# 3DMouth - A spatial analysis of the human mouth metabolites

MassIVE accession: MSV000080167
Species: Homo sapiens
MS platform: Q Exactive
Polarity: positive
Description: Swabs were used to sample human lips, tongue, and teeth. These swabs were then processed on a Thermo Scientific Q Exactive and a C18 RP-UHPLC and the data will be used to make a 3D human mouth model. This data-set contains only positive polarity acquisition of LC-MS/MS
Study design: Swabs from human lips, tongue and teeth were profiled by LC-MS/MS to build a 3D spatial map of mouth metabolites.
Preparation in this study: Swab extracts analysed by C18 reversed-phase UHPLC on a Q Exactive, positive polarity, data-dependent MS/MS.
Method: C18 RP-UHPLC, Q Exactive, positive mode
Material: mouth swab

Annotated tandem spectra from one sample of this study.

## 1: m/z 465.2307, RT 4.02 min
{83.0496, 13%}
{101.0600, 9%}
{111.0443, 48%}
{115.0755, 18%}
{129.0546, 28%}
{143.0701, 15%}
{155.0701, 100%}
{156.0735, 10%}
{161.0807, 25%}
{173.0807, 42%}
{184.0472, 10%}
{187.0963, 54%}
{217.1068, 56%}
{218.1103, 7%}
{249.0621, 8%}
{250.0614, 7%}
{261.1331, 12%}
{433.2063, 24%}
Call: Likely formula C21H36O11 ([M+H]+, ion C21H37O11+). Estimated probability 0.91.
Assigned peaks: 83.0496 C5H7O+; 101.0600 C5H9O2+; 111.0443 C6H7O2+; 115.0755 C6H11O2+; 129.0546 C6H9O3+; 143.0701 C7H11O3+; 161.0807 C7H13O4+; 173.0807 C8H13O4+; 187.0963 C9H15O4+; 217.1068 C10H17O5+; 249.0621 C9H13O8+; 261.1331 C12H21O6+; 433.2063 C20H33O10+ (loss of CH4O)

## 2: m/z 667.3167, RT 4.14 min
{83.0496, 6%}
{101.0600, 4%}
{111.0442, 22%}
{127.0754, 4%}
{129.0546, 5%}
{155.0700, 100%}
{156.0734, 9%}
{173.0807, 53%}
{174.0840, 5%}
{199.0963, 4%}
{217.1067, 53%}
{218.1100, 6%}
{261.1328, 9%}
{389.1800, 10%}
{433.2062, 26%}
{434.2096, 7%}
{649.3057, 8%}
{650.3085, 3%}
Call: Likely formula C30H50O16 ([M+H]+, ion C30H51O16+). Estimated probability 0.97.
Assigned peaks: 83.0496 C5H7O+; 111.0442 C6H7O2+; 129.0546 C6H9O3+; 173.0807 C8H13O4+; 199.0963 C10H15O4+; 217.1067 C10H17O5+; 261.1328 C12H21O6+; 389.1800 C18H29O9+; 433.2062 C20H33O10+; 649.3057 C30H49O15+ (loss of H2O)

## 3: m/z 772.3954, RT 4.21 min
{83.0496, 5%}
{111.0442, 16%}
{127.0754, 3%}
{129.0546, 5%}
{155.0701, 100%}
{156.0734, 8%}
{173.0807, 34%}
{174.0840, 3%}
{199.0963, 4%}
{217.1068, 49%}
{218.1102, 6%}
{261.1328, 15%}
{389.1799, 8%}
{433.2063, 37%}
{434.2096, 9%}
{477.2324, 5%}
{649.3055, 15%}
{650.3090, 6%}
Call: Likely formula C34H58O18 ([M+NH4]+, ion C34H62NO18+). Estimated probability 0.92.
Assigned peaks: 83.0496 C5H7O+; 111.0442 C6H7O2+; 129.0546 C6H9O3+; 173.0807 C8H13O4+; 217.1068 C10H17O5+; 261.1328 C12H21O6+; 433.2063 C20H33O10+; 477.2324 C22H37O11+

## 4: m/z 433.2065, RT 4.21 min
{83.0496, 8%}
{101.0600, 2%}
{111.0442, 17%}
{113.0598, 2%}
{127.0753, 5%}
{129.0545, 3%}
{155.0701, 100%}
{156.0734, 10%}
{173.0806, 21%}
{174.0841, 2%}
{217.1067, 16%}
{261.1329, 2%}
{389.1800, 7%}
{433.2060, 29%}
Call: Composition C20H33O10+; not identified further. Possibly formed in the source. Estimated probability 0.94.
Assigned peaks: 83.0496 C5H7O+; 111.0442 C6H7O2+; 127.0753 C7H11O2+; 173.0806 C8H13O4+; 217.1067 C10H17O5+; 389.1800 C18H29O9+ (loss of C2H4O); 433.2060 precursor

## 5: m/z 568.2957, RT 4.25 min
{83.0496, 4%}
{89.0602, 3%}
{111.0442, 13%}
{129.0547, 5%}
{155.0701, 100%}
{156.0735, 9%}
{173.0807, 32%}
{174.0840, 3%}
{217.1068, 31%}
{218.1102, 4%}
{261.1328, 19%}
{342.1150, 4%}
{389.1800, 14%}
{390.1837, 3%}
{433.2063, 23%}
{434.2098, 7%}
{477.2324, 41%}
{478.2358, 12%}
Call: Likely formula C25H42O13 ([M+NH4]+, ion C25H46NO13+). Estimated probability 0.96.
Assigned peaks: 83.0496 C5H7O+; 111.0442 C6H7O2+; 129.0547 C6H9O3+; 173.0807 C8H13O4+; 217.1068 C10H17O5+; 261.1328 C12H21O6+; 389.1800 C18H29O9+ (loss of C7H17NO4); 433.2063 C20H33O10+ (loss of C5H13NO3); 477.2324 C22H37O11+ (loss of C3H9NO2)

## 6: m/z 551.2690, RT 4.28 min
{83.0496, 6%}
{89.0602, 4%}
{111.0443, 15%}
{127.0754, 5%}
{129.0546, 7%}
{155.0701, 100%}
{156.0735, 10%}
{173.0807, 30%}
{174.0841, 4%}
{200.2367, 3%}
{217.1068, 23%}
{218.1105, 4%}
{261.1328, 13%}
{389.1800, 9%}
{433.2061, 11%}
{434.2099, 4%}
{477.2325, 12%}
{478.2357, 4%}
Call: Composition C25H43O13+; not identified further. This ion alone may not settle the call. Estimated probability 0.93.
Assigned peaks: 83.0496 C5H7O+; 89.0602 C4H9O2+; 111.0443 C6H7O2+; 127.0754 C7H11O2+; 129.0546 C6H9O3+; 173.0807 C8H13O4+; 217.1068 C10H17O5+; 261.1328 C12H21O6+; 389.1800 C18H29O9+ (loss of C7H14O4); 433.2061 C20H33O10+ (loss of C5H10O3); 477.2325 C22H37O11+ (loss of C3H6O2)

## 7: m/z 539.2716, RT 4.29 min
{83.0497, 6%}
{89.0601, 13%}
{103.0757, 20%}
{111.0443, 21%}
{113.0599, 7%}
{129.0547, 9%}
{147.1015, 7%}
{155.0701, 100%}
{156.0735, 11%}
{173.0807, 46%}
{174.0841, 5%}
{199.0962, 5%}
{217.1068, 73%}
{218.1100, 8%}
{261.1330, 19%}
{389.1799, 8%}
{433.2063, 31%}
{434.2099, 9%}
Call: Likely formula C24H42O13 ([M+H]+, ion C24H43O13+). Likely class: Carboxylic acids and derivatives. Estimated probability 0.98.
Chance of each structure for C24H42O13 [M+H]+: O=C(CCCCC(=O)OCCOCCOC(=O)CCCCC(=O)OCCOCCO)OCCOCCO (in silico) 0.13; something else 0.87
Assigned peaks: 83.0497 C5H7O+; 89.0601 C4H9O2+; 103.0757 C5H11O2+; 111.0443 C6H7O2+; 113.0599 C6H9O2+; 129.0547 C6H9O3+; 147.1015 C7H15O3+; 173.0807 C8H13O4+; 199.0962 C10H15O4+; 217.1068 C10H17O5+; 261.1330 C12H21O6+; 389.1799 C18H29O9+ (loss of C6H14O4); 433.2063 C20H33O10+ (loss of C4H10O3)

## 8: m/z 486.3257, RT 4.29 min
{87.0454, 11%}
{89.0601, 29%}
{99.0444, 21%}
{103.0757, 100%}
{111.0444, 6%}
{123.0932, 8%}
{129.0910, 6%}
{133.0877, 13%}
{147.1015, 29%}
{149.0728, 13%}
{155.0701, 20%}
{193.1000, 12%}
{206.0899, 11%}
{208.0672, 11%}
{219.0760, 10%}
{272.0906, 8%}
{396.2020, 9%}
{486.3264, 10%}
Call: Likely formula C22H44O10 ([M+NH4]+, ion C22H48NO10+). Estimated probability 0.95.
Assigned peaks: 87.0454 C4H7O2+; 89.0601 C4H9O2+; 99.0444 C5H7O2+; 103.0757 C5H11O2+; 111.0444 C6H7O2+; 129.0910 C7H13O2+; 133.0877 C6H13O3+; 147.1015 C7H15O3+; 193.1000 C15H13+; 486.3264 precursor

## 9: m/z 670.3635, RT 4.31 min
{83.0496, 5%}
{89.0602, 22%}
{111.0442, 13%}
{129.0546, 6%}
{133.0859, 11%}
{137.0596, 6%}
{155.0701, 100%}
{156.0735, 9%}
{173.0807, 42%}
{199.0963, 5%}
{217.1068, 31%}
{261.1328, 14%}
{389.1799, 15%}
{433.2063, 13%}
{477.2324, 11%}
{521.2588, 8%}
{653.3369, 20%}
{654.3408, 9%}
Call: Likely formula C30H52O15 ([M+NH4]+, ion C30H56NO15+). Likely class: Carboxylic acids and derivatives. Estimated probability 0.93.
Assigned peaks: 83.0496 C5H7O+; 89.0602 C4H9O2+; 111.0442 C6H7O2+; 129.0546 C6H9O3+; 133.0859 C6H13O3+; 137.0596 C8H9O2+; 173.0807 C8H13O4+; 199.0963 C10H15O4+; 217.1068 C10H17O5+; 261.1328 C12H21O6+; 389.1799 C18H29O9+; 433.2063 C20H33O10+; 477.2324 C22H37O11+ (loss of C8H19NO4); 521.2588 C24H41O12+ (loss of C6H15NO3); 653.3369 C30H53O15+ (loss of NH3)

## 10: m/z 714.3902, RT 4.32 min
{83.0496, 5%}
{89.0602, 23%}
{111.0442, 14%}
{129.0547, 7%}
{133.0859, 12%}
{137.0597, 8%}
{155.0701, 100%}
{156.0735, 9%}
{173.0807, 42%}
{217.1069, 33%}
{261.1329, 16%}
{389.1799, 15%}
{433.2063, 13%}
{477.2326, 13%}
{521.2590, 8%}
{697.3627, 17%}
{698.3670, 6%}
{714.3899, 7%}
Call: Likely formula C32H56O16 ([M+NH4]+, ion C32H60NO16+). Estimated probability 0.90.
Assigned peaks: 83.0496 C5H7O+; 89.0602 C4H9O2+; 111.0442 C6H7O2+; 129.0547 C6H9O3+; 133.0859 C6H13O3+; 137.0597 C8H9O2+; 173.0807 C8H13O4+; 217.1069 C10H17O5+; 261.1329 C12H21O6+; 433.2063 C20H33O10+; 477.2326 C22H37O11+; 521.2590 C24H41O12+ (loss of C8H19NO4); 697.3627 C32H57O16+ (loss of NH3); 714.3899 precursor

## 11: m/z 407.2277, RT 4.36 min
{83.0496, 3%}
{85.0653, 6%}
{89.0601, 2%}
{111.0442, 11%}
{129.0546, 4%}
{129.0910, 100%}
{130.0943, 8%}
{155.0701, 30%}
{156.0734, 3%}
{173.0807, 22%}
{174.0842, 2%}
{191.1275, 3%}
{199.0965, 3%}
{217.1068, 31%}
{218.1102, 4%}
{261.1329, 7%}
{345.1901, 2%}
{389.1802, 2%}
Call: Likely formula C19H34O9 ([M+H]+, ion C19H35O9+). Estimated probability 0.94.
Assigned peaks: 85.0653 C5H9O+; 111.0442 C6H7O2+; 129.0546 C6H9O3+; 129.0910 C7H13O2+; 173.0807 C8H13O4+; 217.1068 C10H17O5+ (loss of C9H18O4); 261.1329 C12H21O6+ (loss of C7H14O3)

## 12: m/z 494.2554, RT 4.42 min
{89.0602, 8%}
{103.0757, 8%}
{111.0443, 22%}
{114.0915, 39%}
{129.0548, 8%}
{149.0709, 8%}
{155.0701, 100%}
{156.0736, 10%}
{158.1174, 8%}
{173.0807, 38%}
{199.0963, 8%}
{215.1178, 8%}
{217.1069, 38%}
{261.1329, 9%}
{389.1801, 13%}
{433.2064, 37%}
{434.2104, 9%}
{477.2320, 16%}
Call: Composition C22H40NO11+; not identified further. Likely class: Carboxylic acids and derivatives. Estimated probability 0.99.
Assigned peaks: 89.0602 C4H9O2+; 103.0757 C5H11O2+; 111.0443 C6H7O2+; 129.0548 C6H9O3+; 158.1174 C8H16NO2+; 173.0807 C8H13O4+; 199.0963 C10H15O4+; 217.1069 C10H17O5+; 261.1329 C12H21O6+; 389.1801 C18H29O9+ (loss of C4H11NO2); 433.2064 C20H33O10+ (loss of C2H7NO); 477.2320 C22H37O11+ (loss of NH3)

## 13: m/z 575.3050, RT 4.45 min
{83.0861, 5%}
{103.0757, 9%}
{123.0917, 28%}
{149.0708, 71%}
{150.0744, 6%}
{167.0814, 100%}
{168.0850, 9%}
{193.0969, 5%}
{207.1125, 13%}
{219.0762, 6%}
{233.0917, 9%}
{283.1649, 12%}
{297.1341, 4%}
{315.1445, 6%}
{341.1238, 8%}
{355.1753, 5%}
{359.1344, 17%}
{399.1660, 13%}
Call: Likely formula C29H42N4O8 ([M+H]+, ion C29H43N4O8+). Estimated probability 0.90.
Assigned peaks: 83.0861 C6H11+; 103.0757 C5H11O2+; 123.0917 C7H11N2+; 149.0708 C8H9N2O+; 167.0814 C8H11N2O2+; 193.0969 C10H13N2O2+; 207.1125 C11H15N2O2+; 219.0762 C11H11N2O3+; 233.0917 C12H13N2O3+; 359.1344 C17H19N4O5+; 399.1660 C20H23N4O5+ (loss of C9H20O3)

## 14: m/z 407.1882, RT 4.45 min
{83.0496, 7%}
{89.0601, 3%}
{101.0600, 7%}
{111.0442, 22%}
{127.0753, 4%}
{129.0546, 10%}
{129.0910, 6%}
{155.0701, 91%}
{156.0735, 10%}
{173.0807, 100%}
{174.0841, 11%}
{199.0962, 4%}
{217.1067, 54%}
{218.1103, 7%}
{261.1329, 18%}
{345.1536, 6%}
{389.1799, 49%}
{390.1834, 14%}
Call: Likely formula C18H30O10 ([M+H]+, ion C18H31O10+). Estimated probability 0.99.
Assigned peaks: 83.0496 C5H7O+; 101.0600 C5H9O2+; 111.0442 C6H7O2+; 129.0546 C6H9O3+; 129.0910 C7H13O2+; 173.0807 C8H13O4+; 199.0962 C10H15O4+; 217.1067 C10H17O5+ (loss of C8H14O5); 261.1329 C12H21O6+ (loss of C6H10O4); 345.1536 C16H25O8+ (loss of C2H6O2); 389.1799 C18H29O9+ (loss of H2O)

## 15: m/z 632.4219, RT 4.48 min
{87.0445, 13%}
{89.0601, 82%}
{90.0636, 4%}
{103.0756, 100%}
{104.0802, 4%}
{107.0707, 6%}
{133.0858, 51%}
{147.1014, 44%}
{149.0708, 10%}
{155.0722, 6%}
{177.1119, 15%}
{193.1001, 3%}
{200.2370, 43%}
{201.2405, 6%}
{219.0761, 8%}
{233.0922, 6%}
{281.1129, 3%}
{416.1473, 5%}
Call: Composition C29H62NO13+; not identified further. Estimated probability 0.94.
Assigned peaks: 87.0445 C4H7O2+; 89.0601 C4H9O2+; 103.0756 C5H11O2+; 107.0707 C4H11O3+; 133.0858 C6H13O3+; 147.1014 C7H15O3+; 177.1119 C8H17O4+; 200.2370 C13H30N+

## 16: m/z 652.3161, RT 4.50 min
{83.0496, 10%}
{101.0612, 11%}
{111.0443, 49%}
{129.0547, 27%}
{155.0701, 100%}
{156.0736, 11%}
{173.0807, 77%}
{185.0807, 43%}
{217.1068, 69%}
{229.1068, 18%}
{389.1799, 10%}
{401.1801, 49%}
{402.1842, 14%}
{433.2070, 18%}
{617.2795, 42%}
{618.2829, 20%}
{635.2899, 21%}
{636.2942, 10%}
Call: Composition C29H50NO15+; not identified further. Estimated probability 0.96.
Assigned peaks: 83.0496 C5H7O+; 101.0612 C5H9O2+; 111.0443 C6H7O2+; 129.0547 C6H9O3+; 173.0807 C8H13O4+; 185.0807 C9H13O4+; 217.1068 C10H17O5+; 229.1068 C11H17O5+; 389.1799 C18H29O9+; 401.1801 C19H29O9+; 433.2070 C20H33O10+; 617.2795 C29H45O14+ (loss of H2O + NH3); 635.2899 C29H47O15+ (loss of NH3)

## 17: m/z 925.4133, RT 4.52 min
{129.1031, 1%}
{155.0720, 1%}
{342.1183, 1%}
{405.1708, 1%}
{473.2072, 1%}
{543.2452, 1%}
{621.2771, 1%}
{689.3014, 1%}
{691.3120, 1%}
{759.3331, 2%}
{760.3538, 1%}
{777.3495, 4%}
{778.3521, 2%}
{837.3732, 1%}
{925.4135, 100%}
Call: No confident match or formula.

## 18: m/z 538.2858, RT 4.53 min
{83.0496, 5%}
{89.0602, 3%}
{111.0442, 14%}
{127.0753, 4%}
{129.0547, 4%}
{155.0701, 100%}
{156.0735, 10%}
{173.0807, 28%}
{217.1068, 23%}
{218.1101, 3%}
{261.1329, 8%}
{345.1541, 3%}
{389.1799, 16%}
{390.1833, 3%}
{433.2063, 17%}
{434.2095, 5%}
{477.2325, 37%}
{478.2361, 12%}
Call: Likely formula C24H40O12 ([M+NH4]+, ion C24H44NO12+). Estimated probability 0.90.
Assigned peaks: 83.0496 C5H7O+; 111.0442 C6H7O2+; 173.0807 C8H13O4+; 217.1068 C10H17O5+; 261.1329 C12H21O6+; 389.1799 C18H29O9+ (loss of C6H15NO3); 433.2063 C20H33O10+ (loss of C4H11NO2); 477.2325 C22H37O11+ (loss of C2H7NO)

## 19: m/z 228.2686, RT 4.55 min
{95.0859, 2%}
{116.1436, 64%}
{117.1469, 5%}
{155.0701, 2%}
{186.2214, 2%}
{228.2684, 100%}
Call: Composition C15H34N+; not identified further. Likely class: Organonitrogen compounds. Estimated probability 0.98.
Assigned peaks: 116.1436 C7H18N+ (loss of C8H16); 228.2684 precursor

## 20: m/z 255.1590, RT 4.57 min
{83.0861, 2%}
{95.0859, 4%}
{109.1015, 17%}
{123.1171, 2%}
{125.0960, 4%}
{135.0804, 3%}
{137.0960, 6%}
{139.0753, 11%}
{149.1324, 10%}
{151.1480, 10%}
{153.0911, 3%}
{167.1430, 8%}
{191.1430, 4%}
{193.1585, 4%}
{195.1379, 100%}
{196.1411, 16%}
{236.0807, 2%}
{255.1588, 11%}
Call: Composition C14H23O4+; not identified further. Estimated probability 0.99.
Assigned peaks: 95.0859 C7H11+ (loss of C7H12O4); 109.1015 C8H13+ (loss of C6H10O4); 125.0960 C8H13O+ (loss of C6H10O3); 137.0960 C9H13O+ (loss of C5H10O3); 139.0753 C8H11O2+ (loss of C6H12O2); 149.1324 C11H17+ (loss of C3H6O4); 151.1480 C11H19+ (loss of C3H4O4); 167.1430 C11H19O+ (loss of C3H4O3); 191.1430 C13H19O+ (loss of CH2O2 + H2O); 195.1379 C12H19O2+ (loss of C2H4O2); 255.1588 precursor

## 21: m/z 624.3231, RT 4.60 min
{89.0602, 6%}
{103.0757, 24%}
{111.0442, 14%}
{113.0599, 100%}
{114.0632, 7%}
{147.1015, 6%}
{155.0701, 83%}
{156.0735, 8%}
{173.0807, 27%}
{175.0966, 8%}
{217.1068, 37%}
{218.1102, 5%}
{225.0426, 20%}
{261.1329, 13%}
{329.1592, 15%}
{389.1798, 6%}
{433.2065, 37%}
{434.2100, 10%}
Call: Not annotated.

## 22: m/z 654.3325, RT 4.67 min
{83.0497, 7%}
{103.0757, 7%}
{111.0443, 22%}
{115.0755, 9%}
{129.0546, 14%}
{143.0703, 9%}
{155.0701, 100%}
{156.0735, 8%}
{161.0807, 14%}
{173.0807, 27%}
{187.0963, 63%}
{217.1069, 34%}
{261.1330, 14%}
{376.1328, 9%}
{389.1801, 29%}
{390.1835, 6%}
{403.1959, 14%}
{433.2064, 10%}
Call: Likely formula C29H48O15 ([M+NH4]+, ion C29H52NO15+). Estimated probability 0.93.
Chance of each structure for C29H48O15 [M+NH4]+: COC(=O)CCCCC(=O)OCCOCCOC(=O)CCCCC(=O)OCCOCCOC(=O)CCCCC(=O)OCCO (in silico) 0.12; something else 0.88
Assigned peaks: 83.0497 C5H7O+; 103.0757 C5H11O2+; 111.0443 C6H7O2+; 115.0755 C6H11O2+; 129.0546 C6H9O3+; 143.0703 C7H11O3+; 161.0807 C7H13O4+; 173.0807 C8H13O4+; 187.0963 C9H15O4+; 217.1069 C10H17O5+; 261.1330 C12H21O6+; 389.1801 C18H29O9+; 403.1959 C19H31O9+; 433.2064 C20H33O10+

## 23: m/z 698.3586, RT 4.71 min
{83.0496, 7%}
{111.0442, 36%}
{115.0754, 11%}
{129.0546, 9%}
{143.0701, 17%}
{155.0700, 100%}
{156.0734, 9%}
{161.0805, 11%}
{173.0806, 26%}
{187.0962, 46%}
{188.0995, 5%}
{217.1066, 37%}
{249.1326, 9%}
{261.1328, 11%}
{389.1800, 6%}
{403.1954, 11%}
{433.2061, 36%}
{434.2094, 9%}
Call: Likely formula C31H52O16 ([M+NH4]+, ion C31H56NO16+). Estimated probability 0.92.
Assigned peaks: 83.0496 C5H7O+; 111.0442 C6H7O2+; 115.0754 C6H11O2+; 129.0546 C6H9O3+; 143.0701 C7H11O3+; 161.0805 C7H13O4+; 173.0806 C8H13O4+; 187.0962 C9H15O4+; 217.1066 C10H17O5+; 249.1326 C11H21O6+; 261.1328 C12H21O6+; 389.1800 C18H29O9+; 403.1954 C19H31O9+; 433.2061 C20H33O10+

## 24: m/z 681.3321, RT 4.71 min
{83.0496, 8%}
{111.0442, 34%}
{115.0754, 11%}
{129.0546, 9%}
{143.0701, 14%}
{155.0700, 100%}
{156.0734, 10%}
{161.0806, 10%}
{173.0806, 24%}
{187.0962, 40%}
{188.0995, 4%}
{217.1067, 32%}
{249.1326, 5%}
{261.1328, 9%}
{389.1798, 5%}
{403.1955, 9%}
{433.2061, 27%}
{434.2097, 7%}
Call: Likely formula C31H52O16 ([M+H]+, ion C31H53O16+). Likely class: Carboxylic acids and derivatives. Estimated probability 0.92.
Assigned peaks: 83.0496 C5H7O+; 111.0442 C6H7O2+; 115.0754 C6H11O2+; 129.0546 C6H9O3+; 143.0701 C7H11O3+; 161.0806 C7H13O4+; 173.0806 C8H13O4+; 187.0962 C9H15O4+; 217.1067 C10H17O5+; 249.1326 C11H21O6+; 261.1328 C12H21O6+; 389.1798 C18H29O9+; 403.1955 C19H31O9+; 433.2061 C20H33O10+

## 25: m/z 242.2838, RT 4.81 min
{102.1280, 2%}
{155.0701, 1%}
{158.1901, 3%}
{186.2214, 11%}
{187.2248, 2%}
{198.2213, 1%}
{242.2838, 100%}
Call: Composition C16H36N+; not identified further. Likely class: Organonitrogen compounds. Estimated probability 1.00.
Assigned peaks: 102.1280 C6H16N+ (loss of C10H20); 158.1901 C10H24N+ (loss of C6H12); 186.2214 C12H28N+ (loss of C4H8); 198.2213 C13H28N+ (loss of C3H8); 242.2838 precursor

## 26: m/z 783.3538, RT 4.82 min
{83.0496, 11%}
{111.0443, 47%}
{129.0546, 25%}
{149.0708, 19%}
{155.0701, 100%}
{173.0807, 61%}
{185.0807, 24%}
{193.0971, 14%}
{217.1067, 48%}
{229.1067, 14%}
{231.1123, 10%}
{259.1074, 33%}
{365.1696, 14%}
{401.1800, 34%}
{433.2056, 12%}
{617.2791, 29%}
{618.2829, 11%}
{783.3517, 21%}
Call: No confident match or formula.

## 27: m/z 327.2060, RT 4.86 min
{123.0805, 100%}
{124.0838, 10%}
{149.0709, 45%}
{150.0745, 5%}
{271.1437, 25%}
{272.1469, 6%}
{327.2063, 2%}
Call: Likely formula C20H26N2O2 ([M+H]+, ion C20H27N2O2+). Likely class: Benzene and substituted derivatives. Estimated probability 0.97.
Assigned peaks: 123.0805 C8H11O+; 149.0709 C8H9N2O+ (loss of C12H18O); 271.1437 C16H19N2O2+ (loss of C4H8); 327.2063 precursor

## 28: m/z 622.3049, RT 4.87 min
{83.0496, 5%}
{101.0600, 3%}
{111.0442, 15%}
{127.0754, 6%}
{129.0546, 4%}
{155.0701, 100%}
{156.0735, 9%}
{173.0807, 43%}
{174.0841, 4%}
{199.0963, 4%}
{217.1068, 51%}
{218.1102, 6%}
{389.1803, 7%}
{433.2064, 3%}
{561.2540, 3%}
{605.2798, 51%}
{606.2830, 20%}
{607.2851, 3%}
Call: Composition C28H48NO14+; not identified further. Likely class: Carboxylic acids and derivatives. Estimated probability 0.99.
Assigned peaks: 83.0496 C5H7O+; 111.0442 C6H7O2+; 127.0754 C7H11O2+; 129.0546 C6H9O3+; 173.0807 C8H13O4+; 217.1068 C10H17O5+; 389.1803 C18H29O9+; 605.2798 C28H45O14+ (loss of NH3)

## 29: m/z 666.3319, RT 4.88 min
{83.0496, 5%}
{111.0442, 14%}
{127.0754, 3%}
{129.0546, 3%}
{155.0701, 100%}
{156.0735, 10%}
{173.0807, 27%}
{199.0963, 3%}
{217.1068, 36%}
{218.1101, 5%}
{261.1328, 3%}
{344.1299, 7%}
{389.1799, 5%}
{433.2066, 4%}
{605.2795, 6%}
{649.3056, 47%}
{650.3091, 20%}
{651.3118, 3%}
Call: Likely formula C30H48O15 ([M+NH4]+, ion C30H52NO15+). Estimated probability 0.96.
Chance of each structure for C30H48O15 [M+NH4]+: O=C1CCCCC(=O)OCCOCCOC(=O)CCCCC(=O)OCCOCCOC(=O)CCCCC(=O)OCCOCCO1 (in silico) 0.21; something else 0.79
Assigned peaks: 83.0496 C5H7O+; 111.0442 C6H7O2+; 173.0807 C8H13O4+; 217.1068 C10H17O5+; 344.1299 C22H18NO3+; 389.1799 C18H29O9+; 433.2066 C20H33O10+; 605.2795 C28H45O14+ (loss of C2H7NO); 649.3056 C30H49O15+ (loss of NH3)
